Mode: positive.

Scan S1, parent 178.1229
(178.123) 1000 [precursor],
(119.049) 420 [C8H7O+ (loss of C3H9N)],
(150.055) 178,
(91.054) 123 [C7H7+ (loss of C4H9NO)],
(97.991) 61,
(116.002) 47,
(120.053) 39,
(151.059) 18,
(95.049) 16,
(135.031) 16,
(122.060) 13,
(92.058) 12,
(88.022) 12,
(155.975) 11
Assignment: The ion is C11H16NO+. Observed at 2.9 min.

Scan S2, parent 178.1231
(178.123) 1000 [precursor],
(119.049) 463 [C8H7O+ (loss of C3H9N)],
(150.055) 171,
(91.054) 135 [C7H7+ (loss of C4H9NO)],
(97.991) 87,
(116.002) 60,
(120.053) 41,
(151.059) 20,
(95.049) 19 [C6H7O+ (loss of C5H9N)],
(122.060) 16,
(135.031) 16,
(121.065) 12,
(134.013) 11,
(88.022) 10
Assignment: The ion is C11H16NO+. Observed at 3.2 min.

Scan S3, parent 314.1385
(177.055) 1000 [C10H9O3+ feruloyl acylium],
(121.065) 313 [C8H9O+ from *CCc1ccc(O)cc1],
(145.029) 267 [C9H5O2+],
(314.138) 199 [precursor],
(178.058) 129,
(122.068) 30,
(146.032) 27,
(93.070) 22 [C7H9+],
(117.034) 21 [C8H5O+],
(194.081) 13 [C10H12NO3+ from *NC(=O)C=Cc1ccc(O)c(OC)c1],
(91.054) 11,
(103.054) 11
Assignment: C18H19NO4, seen as [M+H]+. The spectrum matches feruloyltyramine, COc1cc(C=CC(=O)NCCc2ccc(O)cc2)ccc1O (MSI level 2). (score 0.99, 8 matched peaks). Observed at 3.1 min.

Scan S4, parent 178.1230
(178.123) 1000 [precursor],
(119.049) 468 [C8H7O+ (loss of C3H9N)],
(150.055) 179,
(91.054) 140 [C7H7+ (loss of C4H9NO)],
(97.991) 78,
(116.002) 62,
(120.053) 50,
(151.058) 20,
(122.060) 19,
(155.975) 13,
(121.064) 13,
(95.049) 12,
(135.031) 11,
(165.042) 11
Assignment: The ion is C11H16NO+. Observed at 3.1 min.

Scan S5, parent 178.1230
(178.123) 1000 [precursor],
(119.049) 444 [C8H7O+ (loss of C3H9N)],
(150.055) 179,
(91.054) 132 [C7H7+ (loss of C4H9NO)],
(97.991) 92,
(116.002) 73,
(120.053) 41,
(122.060) 21 [C7H8NO+ (loss of C4H8)],
(151.058) 18,
(95.049) 16,
(135.031) 14,
(88.022) 13,
(155.975) 11,
(92.058) 10
Assignment: The ion is C11H16NO+. Observed at 3.4 min.

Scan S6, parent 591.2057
(591.205) 1000 [precursor],
(232.071) 411 [C11H13NaO4+•],
(233.077) 141,
(201.037) 130 [C6H10NaO6+],
(381.131) 127 [C20H22NaO6+],
(203.053) 124 [C6H12NaO6+],
(185.045) 72 [C8H9O5+],
(382.138) 54 [C20H23NaO6+•],
(113.022) 43 [C3H6NaO3+],
(377.023) 30,
(95.011) 28 [C3H4NaO2+],
(311.058) 24 [C8H16NaO11+],
(83.011) 20 [C2H4NaO2+],
(103.040) 19
Assignment: C27H36NaO13+; most likely C27H36O13 as [M+Na]+. No structure assigned. Observed at 2.5 min.
Chance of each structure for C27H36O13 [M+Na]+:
- Guaiacylglycerol beta-sinapyl ether 7-O-glucoside, COc1cc(C(OC2OC(CO)C(O)C(O)C2O)C(CO)Oc2c(OC)cc(C=CCO)cc2OC)ccc1O: 0.46
- COc1cc(C=CCO)ccc1OC(CO)C(OC1OC(CO)C(O)C(O)C1O)c1cc(OC)c(O)c(OC)c1: 0.13
- Citrusin B, COc1cc(C(O)C(CO)Oc2c(OC)cc(C=CCO)cc2OC)ccc1OC1OC(CO)C(O)C(O)C1O: 0.06
- other: 0.35

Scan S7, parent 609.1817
(427.103) 1000 [C22H19O9+],
(313.070) 824 [C17H13O6+],
(445.113) 588 [C22H21O10+],
(409.093) 545,
(355.071) 493 [C8H19O15+],
(381.104) 350 [C14H21O12+],
(299.062) 350 [C9H15O11+],
(85.029) 312 [C4H5O2+],
(339.090) 309 [C12H19O11+],
(410.102) 278 [C22H18O8+•],
(367.088) 267 [C13H19O12+],
(428.114) 261 [C15H24O14+•],
(163.041) 244,
(91.058) 244
Assignment: C28H33O15+; most likely C28H32O15 as [M+H]+. No structure assigned. Observed at 3.1 min.

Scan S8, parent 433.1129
(329.065) 1000 [C17H13O7+],
(397.092) 943 [C21H17O8+ (loss of 2 H2O)],
(379.081) 641 [C21H15O7+ (loss of 3 H2O)],
(353.067) 495 [C19H13O7+ (loss of C2H8O3)],
(303.049) 443 [C15H11O7+],
(299.054) 432 [C16H11O6+],
(398.096) 315,
(380.091) 214 [C21H16O7+•],
(325.076) 211,
(351.093) 205,
(330.074) 204 [C17H14O7+•],
(202.110) 173,
(102.093) 159,
(334.732) 154
Assignment: The ion is C21H21O10+. Class: Flavonoids. Observed at 2.7 min.

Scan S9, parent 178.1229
(178.123) 1000 [precursor],
(119.049) 478 [C8H7O+ (loss of C3H9N)],
(150.055) 179,
(91.054) 153 [C7H7+ (loss of C4H9NO)],
(97.991) 102,
(116.002) 78,
(120.053) 39,
(161.132) 32,
(122.060) 17,
(88.022) 15,
(134.012) 14,
(95.049) 14,
(151.059) 14,
(81.070) 14
Assignment: The ion is C11H16NO+. Observed at 3.8 min.

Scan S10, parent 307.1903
(93.070) 1000 [C7H9+],
(107.049) 975 [C7H7O+],
(123.081) 948 [C8H11O+],
(291.195) 934,
(121.065) 814 [C8H9O+],
(165.091) 779 [C10H13O2+],
(289.179) 684 [C16H26NaO3+ (loss of H2O)],
(95.086) 656 [C7H11+],
(81.070) 647 [C6H9+],
(273.185) 643,
(107.086) 629 [C8H11+],
(125.096) 614 [C8H13O+],
(97.101) 582 [C7H13+],
(109.101) 531 [C8H13+]
Assignment: The ion is C16H28NaO4+. Observed at 3.8 min.

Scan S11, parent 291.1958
(105.070) 1000 [C8H9+],
(81.070) 645 [C6H9+],
(119.086) 480 [C9H11+],
(273.185) 480 [C18H25O2+ (loss of H2O)],
(107.086) 356 [C8H11+],
(149.096) 353 [C10H13O+],
(95.086) 294 [C7H11+],
(193.123) 284,
(93.071) 268 [C7H9+],
(147.081) 266 [C10H11O+],
(107.050) 265,
(79.055) 261 [C6H7+],
(145.103) 228,
(131.087) 218
Assignment: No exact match. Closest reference: FA 18:4+1O, CCC=CCC1C(=O)C=CC1CCCCCCCC(=O)O ([M+H-H2O]+ 275.2006), shifted by +15.9949 (+O). That gives C18H27O3+. The formula is firmer than the structure. Observed at 3.8 min.

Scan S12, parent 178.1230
(178.123) 1000 [precursor],
(119.049) 469 [C8H7O+ (loss of C3H9N)],
(150.055) 174,
(91.054) 148 [C7H7+ (loss of C4H9NO)],
(97.991) 101,
(116.002) 77,
(120.053) 47,
(151.059) 22,
(122.060) 16,
(95.049) 13,
(92.058) 13,
(134.013) 12,
(135.031) 12,
(88.022) 11
Assignment: The ion is C11H16NO+. Observed at 3.6 min.

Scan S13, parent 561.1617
(397.092) 1000 [C21H17O8+],
(283.060) 821 [C16H11O5+],
(379.082) 687 [C21H15O7+],
(415.103) 673 [C21H19O9+],
(85.029) 447 [C4H5O2+],
(351.087) 358 [C20H15O6+],
(313.070) 351 [C17H13O6+],
(353.066) 344 [C19H13O7+],
(398.095) 304,
(323.097) 246 [C12H19O10+],
(271.060) 205 [C15H11O5+],
(380.084) 182,
(284.064) 172,
(337.071) 155 [C19H13O6+]
Assignment: [M+H]+ of C27H28O13: cassiaoccidentalin A, CC1OC(c2c(O)cc3oc(-c4ccc(O)cc4)cc(=O)c3c2O)C(OC2OC(C)C(O)C(O)C2O)C(=O)C1O, or an isomer much like it. Observed at 3.0 min.
Chance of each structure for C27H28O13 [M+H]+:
- cassiaoccidentalin A, CC1OC(c2c(O)cc3oc(-c4ccc(O)cc4)cc(=O)c3c2O)C(OC2OC(C)C(O)C(O)C2O)C(=O)C1O: 0.17
- CC1OC(c2c(O)cc(O)c3c(=O)cc(-c4ccc(O)cc4)oc23)C(OC2OC(C)C(O)C(O)C2O)C(=O)C1O: 0.04
- other: 0.79

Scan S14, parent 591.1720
(427.103) 1000 [C22H19O9+],
(313.070) 929 [C17H13O6+],
(409.092) 630 [C22H17O8+],
(445.114) 458 [C22H21O10+],
(85.029) 436 [C4H5O2+],
(383.076) 376 [C20H15O8+],
(343.082) 317 [C18H15O7+],
(428.107) 281,
(381.097) 267 [C21H17O7+],
(306.110) 249 [C16H18O6+•],
(307.113) 231 [C23H15O+],
(410.095) 201,
(353.108) 195 [C13H21O11+],
(140.070) 152
Assignment: C28H31O14+; most likely C28H30O14 as [M+H]+. No structure assigned. Observed at 3.0 min.

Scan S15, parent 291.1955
(151.075) 1000 [C9H11O2+],
(233.154) 809 [C15H21O2+ (loss of C3H6O)],
(207.138) 800 [C13H19O2+ (loss of C5H8O)],
(291.195) 715 [precursor],
(111.081) 397 [C7H11O+],
(191.143) 314 [C13H19O+],
(107.086) 313 [C8H11+],
(275.200) 301,
(189.127) 285 [C13H17O+],
(149.096) 280 [C10H13O+],
(107.049) 240 [C7H7O+],
(95.086) 236 [C7H11+],
(123.080) 200 [C8H11O+],
(133.101) 186 [C10H13+]
Assignment: The ion is C18H27O3+. Observed at 4.1 min.

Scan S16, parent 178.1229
(178.123) 1000 [precursor],
(119.049) 493 [C8H7O+ (loss of C3H9N)],
(150.055) 172,
(91.054) 148 [C7H7+ (loss of C4H9NO)],
(97.991) 92,
(116.002) 69,
(120.053) 44,
(151.059) 25,
(135.031) 15,
(122.060) 15,
(95.049) 14,
(88.022) 14,
(121.065) 13,
(134.012) 13
Assignment: The ion is C11H16NO+. Observed at 3.9 min.

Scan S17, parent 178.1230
(178.123) 1000 [precursor],
(119.049) 463 [C8H7O+ (loss of C3H9N)],
(150.055) 189,
(91.054) 133 [C7H7+ (loss of C4H9NO)],
(97.991) 79,
(121.065) 74 [C8H9O+ (loss of C3H7N)],
(116.002) 60,
(120.053) 48,
(95.049) 24 [C6H7O+ (loss of C5H9N)],
(122.060) 22 [C7H8NO+ (loss of C4H8)],
(151.059) 19,
(135.031) 15,
(162.055) 15,
(155.975) 14
Assignment: The ion is C11H16NO+. Observed at 3.0 min.

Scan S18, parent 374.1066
(194.045) 1000 [C9H8NO4+],
(166.050) 974 [C8H8NO3+],
(195.048) 129,
(167.054) 118,
(110.060) 89 [C6H8NO+],
(212.055) 76 [C9H10NO5+],
(127.039) 74,
(95.049) 73 [C6H7O+],
(216.027) 71,
(91.054) 69,
(123.044) 66,
(138.055) 66 [C7H8NO2+],
(358.194) 58,
(85.029) 57 [C4H5O2+]
Assignment: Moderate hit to DIMBOA + O-Hex, COc1ccc2c(c1)OC(OC1OC(CO)C(O)C(O)C1O)C(=O)N2O; C15H19NO10 as [M+H]+. The formula is firmer than the structure. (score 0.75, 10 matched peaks). Observed at 2.2 min.

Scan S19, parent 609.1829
(413.086) 1000 [C21H17O9+],
(395.076) 868,
(431.097) 845 [C21H19O10+],
(299.055) 841 [C16H11O6+],
(367.082) 448 [C20H15O7+],
(339.089) 344 [C19H15O6+],
(355.071) 289 [C8H19O15+],
(85.028) 281 [C4H5O2+],
(432.101) 281,
(414.097) 280 [C21H18O9+•],
(329.071) 234 [C10H17O12+],
(91.058) 180,
(285.014) 173,
(353.072) 170 [C12H17O12+]
Assignment: C28H33O15+; most likely C28H32O15 as [M+H]+. No structure assigned. Observed at 3.2 min.

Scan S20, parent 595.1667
(413.087) 1000 [C21H17O9+],
(299.054) 829 [C16H11O6+],
(395.076) 741,
(431.098) 722 [C21H19O10+],
(367.081) 313 [C20H15O7+],
(85.029) 284 [C4H5O2+],
(414.090) 256,
(329.065) 242 [C17H13O7+],
(396.080) 240,
(287.055) 231 [C15H11O6+],
(449.108) 226 [C21H21O11+],
(339.092) 195 [C12H19O11+],
(300.058) 184,
(432.101) 177
Assignment: The ion is C27H31O15+. Observed at 2.8 min.

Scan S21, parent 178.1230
(178.123) 1000 [precursor],
(119.049) 464 [C8H7O+ (loss of C3H9N)],
(150.055) 152,
(91.054) 135 [C7H7+ (loss of C4H9NO)],
(97.991) 117,
(116.002) 82,
(120.053) 50,
(133.101) 21 [C10H13+ (loss of CH3NO)],
(161.096) 20 [C11H13O+ (loss of NH3)],
(151.058) 19,
(122.060) 17,
(135.032) 17,
(95.049) 17,
(88.022) 13
Assignment: The ion is C11H16NO+. Observed at 4.0 min.

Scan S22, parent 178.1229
(178.123) 1000 [precursor],
(119.049) 482 [C8H7O+ (loss of C3H9N)],
(150.055) 227,
(91.054) 149 [C7H7+ (loss of C4H9NO)],
(137.012) 66,
(146.017) 63,
(97.991) 61,
(120.053) 56,
(116.002) 48,
(133.101) 44 [C10H13+ (loss of CH3NO)],
(122.060) 27 [C7H8NO+ (loss of C4H8)],
(161.096) 26 [C11H13O+ (loss of NH3)],
(151.059) 24,
(95.049) 23 [C6H7O+ (loss of C5H9N)]
Assignment: The ion is C11H16NO+. Observed at 2.5 min.

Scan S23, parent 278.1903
(278.190) 1000 [precursor],
(233.133) 401 [C18H17+ (loss of C2H7N)],
(91.054) 327 [C7H7+ benzyl/tropylium],
(105.070) 268 [C8H9+],
(117.070) 259 [C9H9+],
(191.086) 139 [C15H11+ (loss of C5H13N)],
(234.136) 93,
(155.086) 81 [C12H11+],
(84.081) 78 [C5H10N+],
(218.109) 72 [C17H14+•],
(205.101) 60 [C16H13+ from *C=C1c2ccccc2CCc2ccccc21],
(106.073) 30,
(192.089) 30,
(179.086) 29 [C14H11+ (loss of C6H13N)]
Assignment: [M+H]+ of Amitriptyline (C20H23N); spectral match. CN(C)CCC=C1c2ccccc2CCc2ccccc21. Observed at 3.9 min.

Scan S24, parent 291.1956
(151.075) 1000 [C9H11O2+],
(207.138) 748 [C13H19O2+ (loss of C5H8O)],
(291.195) 562 [precursor],
(189.127) 315 [C13H17O+],
(111.081) 268 [C7H11O+],
(233.154) 263 [C15H21O2+ (loss of C3H6O)],
(145.101) 205 [C11H13+],
(95.049) 181 [C6H7O+],
(149.096) 179 [C10H13O+],
(107.086) 176 [C8H11+],
(123.080) 161 [C8H11O+],
(273.185) 154 [C18H25O2+ (loss of H2O)],
(197.120) 148,
(95.086) 141 [C7H11+]
Assignment: The ion is C18H27O3+. Observed at 4.0 min.

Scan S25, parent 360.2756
(227.164) 1000 [C13H23O3+],
(275.200) 979 [C18H27O2+ (loss of CH11NO3)],
(121.101) 695 [C9H13+],
(93.070) 677 [C7H9+],
(173.118) 641 [C9H17O3+],
(107.086) 609 [C8H11+],
(81.070) 515 [C6H9+],
(95.086) 468 [C7H11+],
(133.101) 435 [C10H13+],
(109.101) 434 [C8H13+],
(195.138) 425 [C12H19O2+],
(79.054) 420 [C6H7+],
(125.096) 403 [C8H13O+],
(159.117) 397 [C12H15+]
Assignment: C19H38NO5+; most likely C19H34O5 as [M+NH4]+. No structure assigned. Observed at 4.1 min.

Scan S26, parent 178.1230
(178.123) 1000 [precursor],
(119.049) 460 [C8H7O+ (loss of C3H9N)],
(150.055) 180,
(91.054) 156 [C7H7+ (loss of C4H9NO)],
(97.991) 84,
(116.002) 68,
(120.053) 50,
(95.049) 43 [C6H7O+ (loss of C5H9N)],
(147.044) 40,
(151.059) 20,
(122.060) 19 [C7H8NO+ (loss of C4H8)],
(135.031) 16,
(121.065) 16,
(137.096) 12
Assignment: The ion is C11H16NO+. Observed at 3.3 min.

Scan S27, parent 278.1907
(278.190) 1000 [precursor],
(233.133) 392 [C18H17+ (loss of C2H7N)],
(91.054) 297 [C7H7+],
(105.070) 250 [C8H9+],
(117.070) 216 [C9H9+],
(191.086) 137 [C15H11+ (loss of C5H13N)],
(80.948) 133,
(149.023) 94,
(234.136) 88,
(84.082) 82 [C5H10N+],
(218.109) 72 [C17H14+•],
(155.088) 65,
(219.061) 56,
(205.102) 53 [C16H13+ (loss of C4H11N)]
Assignment: The ion is C20H24N+. Observed at 4.0 min.

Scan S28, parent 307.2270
(307.226) 1000 [precursor],
(275.201) 550 [C18H27O2+ (loss of CH4O)],
(93.070) 359 [C7H9+],
(119.086) 319 [C9H11+],
(121.065) 318 [C8H9O+],
(133.101) 305 [C10H13+],
(81.070) 280 [C6H9+],
(105.070) 269 [C8H9+],
(107.086) 229 [C8H11+],
(147.117) 229 [C11H15+],
(186.968) 215,
(151.112) 215 [C10H15O+],
(95.086) 214 [C7H11+],
(91.054) 197 [C7H7+]
Assignment: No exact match. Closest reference: FA 18:2;O3 ([M+H-2H2O]+ 293.2111), shifted by +14.0157 (+CH2). That gives C19H31O3+. The link is tentative. Observed at 4.1 min.

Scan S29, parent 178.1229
(178.123) 1000 [precursor],
(119.049) 431 [C8H7O+ (loss of C3H9N)],
(150.055) 187,
(91.054) 134 [C7H7+ (loss of C4H9NO)],
(97.991) 73,
(116.002) 55,
(120.052) 39,
(151.059) 21,
(135.032) 19,
(95.049) 19 [C6H7O+ (loss of C5H9N)],
(122.060) 16,
(146.032) 14,
(155.975) 13,
(88.022) 12
Assignment: The ion is C11H16NO+. Observed at 2.8 min.

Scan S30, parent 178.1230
(178.123) 1000 [precursor],
(119.049) 446 [C8H7O+ (loss of C3H9N)],
(150.055) 180,
(91.054) 135 [C7H7+ (loss of C4H9NO)],
(97.991) 94,
(116.002) 75,
(120.053) 45,
(122.060) 17,
(95.049) 17,
(135.032) 16,
(151.059) 16,
(134.013) 16,
(88.022) 15,
(121.064) 12
Assignment: The ion is C11H16NO+. Observed at 3.7 min.

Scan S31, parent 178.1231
(178.123) 1000 [precursor],
(119.049) 464 [C8H7O+ (loss of C3H9N)],
(150.055) 163,
(91.054) 138 [C7H7+ (loss of C4H9NO)],
(97.991) 92,
(116.002) 72,
(120.053) 45,
(122.060) 18,
(151.059) 16,
(135.031) 16,
(121.065) 13,
(162.055) 11,
(92.058) 10,
(95.049) 10
Assignment: The ion is C11H16NO+. Observed at 3.5 min.

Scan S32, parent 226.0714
(166.050) 1000 [C8H8NO3+ (loss of C2H4O2)],
(110.060) 136 [C6H8NO+],
(95.049) 132,
(167.053) 114,
(123.044) 113,
(122.060) 96 [C7H8NO+],
(138.055) 87 [C7H8NO2+ (loss of C3H4O3)],
(151.026) 52,
(141.055) 21,
(195.052) 12,
(111.063) 11,
(196.060) 10
Assignment: Level 3: C10H11NO5 | [M+H]+ | HDMBOA or isomer | COc1ccc2c(c1)OC(O)C(=O)N2OC. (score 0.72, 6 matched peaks). Observed at 2.3 min.

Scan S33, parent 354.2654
(336.253) 1000 [C20H34NO3+ (loss of H2O)],
(354.265) 552 [precursor],
(230.140) 446,
(337.263) 341 [C20H35NO3+•],
(241.171) 331,
(267.187) 317,
(124.088) 232,
(95.087) 221 [C7H11+],
(308.902) 178,
(231.146) 101,
(81.071) 100 [C6H9+],
(276.878) 95,
(218.871) 95,
(80.949) 91
Assignment: The ion is C20H36NO4+. Observed at 3.7 min.

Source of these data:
Organism or sample type: Zea mays
Acquired on: Q-Exactive
Preparation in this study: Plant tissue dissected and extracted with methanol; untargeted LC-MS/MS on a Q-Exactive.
Run details: treatment: untreated control; extract: methanol; material: corn plant tissue
Dataset: Corn-Bacillus Interaction V
Keywords: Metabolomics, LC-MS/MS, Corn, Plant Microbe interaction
